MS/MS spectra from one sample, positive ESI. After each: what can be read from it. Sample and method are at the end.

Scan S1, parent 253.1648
strong (>30%): 89.060 [C4H9O2+] 133.086 [C6H13O3+]
medium (5-30%): 103.076 [C5H11O2+] 107.070 [C4H11O3+] 151.097 [C6H15O4+] 177.112 [C8H17O4+ (loss of C3H8O2)] 195.123 [C8H19O5+ (loss of C3H6O)]
weak (<5%): 87.044 [C4H7O2+] 147.102 [C7H15O3+] 253.168
ID: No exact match. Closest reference: Tetraethyleneglycol monobutyl ether, CCCCOCCOCCOCCOCCO ([M+H]+ 251.1853), shifted by +1.9793 (+O -CH2). Likely C11H24O6, observed as [M+H]+. Treat the relationship as a lead only. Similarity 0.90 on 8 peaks. RT 3.1 min.

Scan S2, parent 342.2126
strong (>30%): 87.044 [C4H7O2+] 89.060 [C4H9O2+] 103.039 [C4H7O3+] 131.070 [C6H11O3+] 133.086 [C6H13O3+] 297.155 [C12H25O8+ (loss of C2H7N)]
medium (5-30%): 175.096 [C8H15O4+] 177.112 [C8H17O4+] 191.091 342.213 [C14H32NO8+ precursor]
ID: C14H32NO8+; most likely C14H28O8 as [M+NH4]+. No structure assigned. RT 3.1 min.

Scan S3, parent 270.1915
strong (>30%): 89.060 [C4H9O2+] 133.086 [C6H13O3+] 253.165 [C11H25O6+ (loss of NH3)]
medium (5-30%): 87.044 [C4H7O2+] 103.075 [C5H11O2+] 107.070 [C4H11O3+] 147.101 [C7H15O3+] 151.097 [C6H15O4+] 177.112 [C8H17O4+ (loss of C3H11NO2)] 195.123 [C8H19O5+ (loss of C3H9NO)]
ID: C11H28NO6+; most likely C11H24O6 as [M+NH4]+. No structure assigned. Class: Organooxygen compounds. RT 3.2 min.
Chance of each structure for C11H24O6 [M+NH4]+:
  0.10 CC(CO)OCCOCCOCCOCCO (in silico)
  0.10 CC(O)COCCOCCOCCOCCO
  0.07 2,5,8,11,14-Pentaoxahexadecan-16-ol, COCCOCCOCCOCCOCCO
  0.73 something else

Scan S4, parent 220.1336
strong (>30%): 117.070 [C9H9+] 133.065 [C9H9O+ (loss of C4H9NO)] 161.060 [C10H9O2+ (loss of C3H9N)] 220.133 [C13H18NO2+ precursor]
medium (5-30%): 115.054 [C9H7+] 177.031
weak (<5%): 143.049 186.036
ID: Composition C13H18NO2+; not identified further. RT 3.2 min.
Chance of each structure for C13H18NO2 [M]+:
  0.06 C[N+](C)(C)Cc1ccccc1C=CC(=O)O (in silico)
  0.05 C[N+](C)(C)C(C=Cc1ccccc1)C(=O)O (in silico)
  0.89 something else

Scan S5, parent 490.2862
strong (>30%): 87.044 [C4H7O2+] 89.060 [C4H9O2+] 99.044 [C5H7O2+] 111.044 [C6H7O2+] 133.086 [C6H13O3+] 155.070 [C8H11O3+] 199.097 [C10H15O4+] 473.259 [C20H41O12+ (loss of NH3)]
medium (5-30%): 83.049 [C5H7O+] 113.060 [C6H9O2+]
ID: C20H44NO12+; most likely C20H40O12 as [M+NH4]+. No structure assigned. Class: Organooxygen compounds. RT 3.2 min.

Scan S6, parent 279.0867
strong (>30%): 111.044 [C6H7O2+] 219.065 [C12H11O4+ (loss of C2H4O2)] 279.087 [C14H15O6+ precursor]
medium (5-30%): 149.060 [C9H9O2+] 163.075 [C10H11O2+] 191.070 [C11H11O3+ (loss of C3H4O3)] 221.045 [C11H9O5+ (loss of C3H6O)] 261.076 [C14H13O5+ (loss of H2O)]
weak (<5%): 80.948 193.050 [C10H9O4+ (loss of C4H6O2)]
ID: C14H15O6+; most likely C14H14O6 as [M+H]+. No structure assigned. RT 3.3 min.

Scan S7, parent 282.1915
strong (>30%): 87.044 [C4H7O2+]
medium (5-30%): 163.052 237.133 [C10H21O6+ (loss of C2H7N)] 282.192 [C12H28NO6+ precursor]
ID: Composition C12H28NO6+; not identified further. RT 3.3 min.

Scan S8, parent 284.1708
strong (>30%): 89.060 [C4H9O2+] 133.086 [C6H13O3+] 239.149 [C10H23O6+ (loss of CH3NO)]
medium (5-30%): 151.096 [C6H15O4+] 177.112 [C8H17O4+] 195.123 [C8H19O5+ (loss of C3H7NO2)] 267.144 [C11H23O7+ (loss of NH3)]
weak (<5%): 87.044 107.070 205.107
ID: Composition C11H26NO7+; not identified further. RT 3.3 min.

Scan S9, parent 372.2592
strong (>30%): 89.060 [C4H9O2+] 133.086 [C6H13O3+] 177.112 [C8H17O4+] 327.202 [C14H31O8+ (loss of C2H7N)]
medium (5-30%): 221.138 239.149 [C10H23O6+] 283.175 [C12H27O7+ (loss of C4H11NO)] 372.259 [C16H38NO8+ precursor]
weak (<5%): 87.044 107.070
ID: C16H38NO8+; most likely C16H34O8 as [M+NH4]+. No structure assigned. Class: Organooxygen compounds. RT 3.3 min.
Chance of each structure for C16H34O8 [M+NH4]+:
  0.20 CCOCCOCCOCCOCCOCCOCCOCCO
  0.80 something else

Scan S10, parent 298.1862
strong (>30%): 89.060 [C4H9O2+] 195.123 [C8H19O5+]
medium (5-30%): 87.044 [C4H7O2+] 133.086 [C6H13O3+] 177.112 [C8H17O4+] 253.165 [C11H25O6+ (loss of CH3NO)]
weak (<5%): 103.075 107.070 [C4H11O3+] 151.097 [C6H15O4+]
ID: Composition C12H28NO7+; not identified further. RT 3.4 min.

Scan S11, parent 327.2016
strong (>30%): 89.060 [C4H9O2+] 133.086 [C6H13O3+]
medium (5-30%): 87.044 [C4H7O2+] 141.114 177.112 [C8H17O4+] 308.846
weak (<5%): 79.010
ID: Composition C14H31O8+; not identified further. Class: Organooxygen compounds. RT 3.4 min.

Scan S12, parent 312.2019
strong (>30%): 87.044 [C4H7O2+] 89.060 [C4H9O2+] 133.086 [C6H13O3+] 163.096 [C7H15O4+] 209.103 [C8H17O6+] 288.929
medium (5-30%): 103.039 [C4H7O3+] 103.075 [C5H11O2+] 219.123 [C10H19O5+ (loss of C3H11NO2)] 312.201 [C13H30NO7+ precursor]
ID: C13H30NO7+; most likely C13H26O7 as [M+NH4]+. No structure assigned. RT 3.5 min.
Chance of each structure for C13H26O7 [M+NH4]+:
  0.31 OCCOCCOCCOCCOCCOCC1CO1
  0.11 1,3,6,9,12,15,18-heptaoxacycloicosane, C1COCCOCCOCOCCOCCOCCO1
  0.05 1,4,7,10,13,16-hexaoxacyclooctadec-2-ylmethanol, OCC1COCCOCCOCCOCCOCCO1
  0.04 1,4,7,10,13,16-hexaoxacyclononadecan-18-ol, OC1COCCOCCOCCOCCOCCOC1
  0.49 something else

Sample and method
MS platform: Q Exactive
Sample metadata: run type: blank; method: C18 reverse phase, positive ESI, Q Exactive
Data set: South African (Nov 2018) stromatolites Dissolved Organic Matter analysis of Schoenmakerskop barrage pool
